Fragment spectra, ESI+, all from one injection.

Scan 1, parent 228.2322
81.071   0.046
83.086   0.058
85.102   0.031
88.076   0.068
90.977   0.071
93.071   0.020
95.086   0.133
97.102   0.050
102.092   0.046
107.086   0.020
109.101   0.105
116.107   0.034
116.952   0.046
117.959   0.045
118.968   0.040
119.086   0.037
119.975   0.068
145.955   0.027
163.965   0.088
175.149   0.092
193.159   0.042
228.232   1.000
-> Main product ions: 109.101 C8H13+, 95.086 C7H11+, 88.076 C4H10NO+, 83.086 C6H11+. Ion C14H30NO+, likely [M+H]+ of C14H29NO; structure open. Eluted at 643 s.
Ranked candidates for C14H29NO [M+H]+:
- Tetradecanamide, CCCCCCCCCCCCCC(N)=O 0.17
- NN-Dimethyllauramide, CCCCCCCCCCCC(=O)N(C)C 0.04
- something else 0.79

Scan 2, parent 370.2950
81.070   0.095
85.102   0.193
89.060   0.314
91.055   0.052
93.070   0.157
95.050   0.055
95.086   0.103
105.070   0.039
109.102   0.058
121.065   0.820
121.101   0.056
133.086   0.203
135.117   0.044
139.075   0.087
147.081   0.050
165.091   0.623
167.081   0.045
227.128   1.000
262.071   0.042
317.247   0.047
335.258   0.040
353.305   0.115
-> Fragments: 227.128 C12H19O4+, 165.091 C10H13O2+, 121.065 C8H9O+, 85.102 C6H13+. Ion C21H40NO4+, likely [M+NH4]+ of C21H36O4; structure open. Class: Phenol ethers. Eluted at 643 s.
Ranked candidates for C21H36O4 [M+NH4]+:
- CCCCCCC(C)(C)c1ccc(OCCOCCOCCO)cc1 0.29
- something else 0.71

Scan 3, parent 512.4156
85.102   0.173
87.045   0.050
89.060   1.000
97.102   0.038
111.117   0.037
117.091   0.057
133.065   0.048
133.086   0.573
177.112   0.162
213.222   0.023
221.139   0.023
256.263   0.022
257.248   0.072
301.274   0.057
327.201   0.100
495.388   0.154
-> Fragment formulas: 133.086 C6H13O3+, 89.060 C4H9O2+, 85.102 C6H13+. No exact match. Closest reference: Polidocanol, CCCCCCCCCCCCOCCOCCOCCOCCOCCOCCOCCOCCOCCO ([M+NH4]+ 600.4681), shifted by -88.0524 (-C4H8O2). Likely C26H54O8, observed as [M+NH4]+. The link is tentative. Eluted at 652 s.

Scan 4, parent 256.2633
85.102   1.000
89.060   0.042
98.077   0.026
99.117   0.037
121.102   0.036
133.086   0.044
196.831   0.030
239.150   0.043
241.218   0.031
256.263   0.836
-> Ion formula C16H34NO+; adduct and structure open. Eluted at 653 s.

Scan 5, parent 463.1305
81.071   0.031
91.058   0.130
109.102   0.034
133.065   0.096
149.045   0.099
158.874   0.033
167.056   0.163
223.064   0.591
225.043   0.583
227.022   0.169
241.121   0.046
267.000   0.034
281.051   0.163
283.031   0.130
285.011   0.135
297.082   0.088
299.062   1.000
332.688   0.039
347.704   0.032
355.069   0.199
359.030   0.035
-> Fragments: 359.030 C17H9F2N2O3S+, 355.069 C19H10F3N2O2+, 91.058 C4H11S+. C23H25F3N2O5S, [M+H-2H2O]+, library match (level 2). SMILES CC1CN(c2ccc(OC(F)(F)F)cc2)CC(C)N1S(=O)(=O)c1cccc2c1CC(C(=O)O)C2. Eluted at 653 s.

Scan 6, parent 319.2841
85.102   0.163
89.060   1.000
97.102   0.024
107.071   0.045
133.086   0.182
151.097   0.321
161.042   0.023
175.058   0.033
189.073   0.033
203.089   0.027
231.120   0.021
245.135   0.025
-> Assigned ions: 151.097 C6H15O4+, 107.071 C4H11O3+, 97.102 C7H13+, 85.102 C6H13+. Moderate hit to Triethylene Glycol Monododecyl Ether, CCCCCCCCCCCCOCCOCCOCCO; C18H38O4 as [M+H]+. The formula is firmer than the structure. The spectrum does not place double bonds or branches. Eluted at 654 s.

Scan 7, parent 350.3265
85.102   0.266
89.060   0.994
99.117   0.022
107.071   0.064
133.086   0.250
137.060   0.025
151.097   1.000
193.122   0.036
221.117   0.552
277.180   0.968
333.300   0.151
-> Fragments: 151.097 C6H15O4+, 107.071 C4H11O3+, 85.102 C6H13+. Ion C19H44NO4+, likely [M+NH4]+ of C19H40O4; structure open. Class: Organooxygen compounds. Eluted at 658 s.
Ranked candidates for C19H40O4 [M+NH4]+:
- 2-[2-(2-tridecoxyethoxy)ethoxy]ethanol, CCCCCCCCCCCCCOCCOCCOCCO 0.60
- something else 0.40

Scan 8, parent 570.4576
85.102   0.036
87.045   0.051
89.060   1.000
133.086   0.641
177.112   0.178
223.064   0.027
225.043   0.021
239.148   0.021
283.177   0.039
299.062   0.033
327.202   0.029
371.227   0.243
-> Peaks explained: 177.112 C8H17O4+, 133.086 C6H13O3+, 89.060 C4H9O2+, 87.045 C4H7O2+. Ion C29H64NO9+, likely [M+NH4]+ of C29H60O9; structure open. Class: Organooxygen compounds. Eluted at 659 s.
Ranked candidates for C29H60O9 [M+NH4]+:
- CCCCCCCCCCCC(C)OCCOCCOCCOCCOCCOCCOCCOCCO 0.26
- CCCCCCCCCCCCCOCCOCCOCCOCCOCCOCCOCCOCCO 0.14
- CCCCCCCCCCC(CC)OCCOCCOCCOCCOCCOCCOCCOCCO (in silico) 0.04
- CCCCCCC(CCCCCC)OCCOCCOCCOCCOCCOCCOCCOCCO (in silico) 0.03
- something else 0.53

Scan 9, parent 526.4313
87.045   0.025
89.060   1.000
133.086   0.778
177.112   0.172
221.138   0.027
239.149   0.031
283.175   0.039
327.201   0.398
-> Ion C27H60NO8+, likely [M+NH4]+ of C27H56O8; structure open. Class: Organooxygen compounds. Eluted at 660 s.
Ranked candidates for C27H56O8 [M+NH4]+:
- CCCCCCCCCCCCCOCCOCCOCCOCCOCCOCCOCCO 0.19
- CCCCCCCCCCCC(C)OCCOCCOCCOCCOCCOCCOCCO (in silico) 0.10
- something else 0.71

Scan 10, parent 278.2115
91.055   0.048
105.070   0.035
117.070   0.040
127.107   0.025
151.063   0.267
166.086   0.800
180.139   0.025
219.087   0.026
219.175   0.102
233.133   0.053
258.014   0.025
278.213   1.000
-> Fragments: 219.175 C15H23O+, 166.086 C9H12NO2+, 117.070 C9H9+, 91.055 C7H7+. Ion formula C17H28NO2+; adduct and structure open. Class: Benzene and substituted derivatives. Eluted at 665 s.

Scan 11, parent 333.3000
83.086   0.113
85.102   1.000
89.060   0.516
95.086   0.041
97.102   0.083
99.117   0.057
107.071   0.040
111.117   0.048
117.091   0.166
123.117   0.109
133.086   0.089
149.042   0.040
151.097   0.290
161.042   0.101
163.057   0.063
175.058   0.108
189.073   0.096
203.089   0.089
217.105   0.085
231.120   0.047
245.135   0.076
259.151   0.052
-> Fragments: 151.097 C6H15O4+, 85.102 C6H13+. Ion C19H41O4+, likely [M+H]+ of C19H40O4; structure open. Eluted at 665 s.
Ranked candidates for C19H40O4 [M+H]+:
- 1-[1-(1-decoxypropan-2-yloxy)propan-2-yloxy]propan-2-ol, CCCCCCCCCCOCC(C)OCC(C)OCC(C)O 0.26
- 2-[2-(2-tridecoxyethoxy)ethoxy]ethanol, CCCCCCCCCCCCCOCCOCCOCCO 0.11
- CC(CO)OCC(C)OCC(C)OC(C)(C)C(C)CC(C)(C)C 0.03
- something else 0.60

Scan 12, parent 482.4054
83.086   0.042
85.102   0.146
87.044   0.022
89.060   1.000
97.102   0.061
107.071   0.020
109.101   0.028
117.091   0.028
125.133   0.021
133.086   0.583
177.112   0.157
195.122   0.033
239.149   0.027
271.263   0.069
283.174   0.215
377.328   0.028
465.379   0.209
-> Fragment formulas: 465.379 C25H53O7+, 97.102 C7H13+, 85.102 C6H13+, 83.086 C6H11+. Ion C25H56NO7+, likely [M+NH4]+ of C25H52O7; structure open. Class: Organooxygen compounds. Eluted at 666 s.
Ranked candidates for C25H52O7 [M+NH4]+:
- CCCCCCCCCCCCCOCCOCCOCCOCCOCCOCCO 0.30
- CC(C)CCCCCCCCCCOCCOCCOCCOCCOCCOCCO 0.09
- something else 0.61

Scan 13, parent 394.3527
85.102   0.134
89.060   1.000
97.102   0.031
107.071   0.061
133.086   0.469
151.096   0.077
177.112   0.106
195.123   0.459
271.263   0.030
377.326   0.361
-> Fragment formulas: 195.123 C8H19O5+, 151.096 C6H15O4+, 107.071 C4H11O3+, 85.102 C6H13+. Ion C21H48NO5+, likely [M+NH4]+ of C21H44O5; structure open. Class: Organooxygen compounds. Eluted at 666 s.
Ranked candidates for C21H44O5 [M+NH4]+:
- 2-[2-[2-(2-tridecoxyethoxy)ethoxy]ethoxy]ethanol, CCCCCCCCCCCCCOCCOCCOCCOCCO 0.13
- 2-[2-[2-(2-tridecan-7-yloxyethoxy)ethoxy]ethoxy]ethanol, CCCCCCC(CCCCCC)OCCOCCOCCOCCO 0.06
- CCCCCCCCCCCC(C)OCCOCCOCCOCCO (in silico) 0.04
- something else 0.77

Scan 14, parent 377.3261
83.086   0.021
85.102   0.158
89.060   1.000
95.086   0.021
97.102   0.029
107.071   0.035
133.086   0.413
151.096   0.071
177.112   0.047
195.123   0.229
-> Peaks explained: 195.123 C8H19O5+, 151.096 C6H15O4+, 85.102 C6H13+. Ion formula C21H45O5+; adduct and structure open. Class: Organooxygen compounds. Eluted at 666 s.

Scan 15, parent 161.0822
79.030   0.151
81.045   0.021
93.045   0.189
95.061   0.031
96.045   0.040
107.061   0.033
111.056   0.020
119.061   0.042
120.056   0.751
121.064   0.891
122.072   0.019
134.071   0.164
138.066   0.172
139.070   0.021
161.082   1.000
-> Fragment formulas: 134.071 C7H8N3+, 120.056 C6H6N3+, 93.045 C5H5N2+, 79.030 C4H3N2+. Ion formula C8H9N4+; adduct and structure open. Eluted at 682 s.

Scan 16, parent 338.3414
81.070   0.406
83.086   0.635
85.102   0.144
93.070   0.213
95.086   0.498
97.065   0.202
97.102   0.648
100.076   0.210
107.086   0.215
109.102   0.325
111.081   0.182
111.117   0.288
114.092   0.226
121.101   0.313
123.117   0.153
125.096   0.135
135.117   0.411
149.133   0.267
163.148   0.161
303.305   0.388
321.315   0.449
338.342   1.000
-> Fragment formulas: 97.102 C7H13+, 95.086 C7H11+, 83.086 C6H11+. Ion formula C22H44NO+; adduct and structure open. Class: Fatty Acyls. Eluted at 688 s.

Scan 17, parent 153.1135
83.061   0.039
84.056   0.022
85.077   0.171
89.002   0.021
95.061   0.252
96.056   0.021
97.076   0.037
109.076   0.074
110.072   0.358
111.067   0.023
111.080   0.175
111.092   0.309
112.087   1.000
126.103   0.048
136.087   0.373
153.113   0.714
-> Peaks explained: 136.087 C7H10N3+, 112.087 C5H10N3+, 111.092 C6H11N2+, 110.072 C5H8N3+. Ion formula C7H13N4+; adduct and structure open. Eluted at 689 s.

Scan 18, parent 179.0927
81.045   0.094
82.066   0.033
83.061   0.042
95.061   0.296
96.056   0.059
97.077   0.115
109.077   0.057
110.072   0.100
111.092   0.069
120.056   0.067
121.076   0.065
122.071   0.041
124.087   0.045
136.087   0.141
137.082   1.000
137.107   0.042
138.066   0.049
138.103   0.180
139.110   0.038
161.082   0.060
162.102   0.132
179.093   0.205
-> Fragments: 137.082 C6H9N4+, 136.087 C7H10N3+, 110.072 C5H8N3+, 97.077 C5H9N2+, 95.061 C5H7N2+, 81.045 C4H5N2+. Ion formula C8H11N4O+; adduct and structure open. Eluted at 690 s.

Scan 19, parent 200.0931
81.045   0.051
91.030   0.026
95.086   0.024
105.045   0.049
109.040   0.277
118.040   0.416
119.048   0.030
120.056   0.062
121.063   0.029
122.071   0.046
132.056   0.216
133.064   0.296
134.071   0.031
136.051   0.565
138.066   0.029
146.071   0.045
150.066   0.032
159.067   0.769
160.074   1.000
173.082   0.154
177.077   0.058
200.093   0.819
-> Assigned ions: 159.067 C8H7N4+, 132.056 C7H6N3+, 118.040 C6H4N3+. Ion formula C10H10N5+; adduct and structure open. Eluted at 690 s.

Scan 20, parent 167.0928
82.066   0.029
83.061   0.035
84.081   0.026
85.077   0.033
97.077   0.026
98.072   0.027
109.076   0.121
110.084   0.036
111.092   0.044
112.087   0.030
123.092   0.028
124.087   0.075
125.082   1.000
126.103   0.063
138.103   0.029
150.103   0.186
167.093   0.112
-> Main product ions: 125.082 C5H9N4+, 109.076 C6H9N2+. Ion C7H11N4O+, likely [M+H]+ of C7H10N4O; structure open. Class: Organonitrogen compounds. Eluted at 691 s.
Ranked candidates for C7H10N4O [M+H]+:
- CC(=O)Nc1nc(C)nc(C)n1 (in silico) 0.06
- CC(=O)Nc1nnc(C)c(C)n1 (in silico) 0.05
- N-[6-(methylamino)pyrimidin-4-yl]acetamide, CNc1cc(NC(C)=O)ncn1 0.04
- something else 0.85

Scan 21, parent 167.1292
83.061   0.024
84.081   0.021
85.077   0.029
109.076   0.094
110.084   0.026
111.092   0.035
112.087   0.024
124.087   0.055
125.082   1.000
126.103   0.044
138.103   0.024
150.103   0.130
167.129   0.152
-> Fragments: 150.103 C8H12N3+, 125.082 C5H9N4+, 109.076 C6H9N2+. Ion C8H15N4+, likely [M+H]+ of C8H14N4; structure open. Eluted at 692 s.

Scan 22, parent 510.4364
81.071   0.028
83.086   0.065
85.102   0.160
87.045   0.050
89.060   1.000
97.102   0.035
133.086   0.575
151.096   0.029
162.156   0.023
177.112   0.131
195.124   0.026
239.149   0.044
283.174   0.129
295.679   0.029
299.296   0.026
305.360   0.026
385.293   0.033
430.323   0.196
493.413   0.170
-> Ion C27H60NO7+, likely [M+NH4]+ of C27H56O7; structure open. Class: Organooxygen compounds. Eluted at 693 s.
Ranked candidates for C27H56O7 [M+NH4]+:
- CCCCCCCCCCCCCCCOCCOCCOCCOCCOCCOCCO 0.50
- something else 0.50

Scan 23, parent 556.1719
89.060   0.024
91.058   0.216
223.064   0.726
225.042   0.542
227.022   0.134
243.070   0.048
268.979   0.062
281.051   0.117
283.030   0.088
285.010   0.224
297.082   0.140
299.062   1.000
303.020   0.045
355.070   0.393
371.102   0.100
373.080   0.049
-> Unassigned. Eluted at 694 s.

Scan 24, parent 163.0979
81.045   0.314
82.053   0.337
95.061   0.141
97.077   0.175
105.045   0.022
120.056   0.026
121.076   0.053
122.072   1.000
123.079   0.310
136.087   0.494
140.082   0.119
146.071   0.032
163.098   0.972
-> Peaks explained: 136.087 C7H10N3+, 122.072 C6H8N3+, 121.076 C7H9N2+, 97.077 C5H9N2+, 95.061 C5H7N2+, 81.045 C4H5N2+. Ion formula C8H11N4+; adduct and structure open. Eluted at 694 s.

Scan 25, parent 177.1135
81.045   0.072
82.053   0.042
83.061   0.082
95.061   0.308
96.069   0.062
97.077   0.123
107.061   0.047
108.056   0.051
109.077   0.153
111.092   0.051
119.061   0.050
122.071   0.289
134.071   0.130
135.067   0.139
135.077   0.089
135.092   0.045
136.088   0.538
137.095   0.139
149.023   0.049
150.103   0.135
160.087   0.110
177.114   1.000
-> Assigned ions: 136.088 C7H10N3+, 122.071 C6H8N3+, 109.077 C6H9N2+, 95.061 C5H7N2+. Ion formula C9H13N4+; adduct and structure open. Eluted at 695 s.

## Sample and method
MS platform: Q Exactive
Run details: run type: blank
Title: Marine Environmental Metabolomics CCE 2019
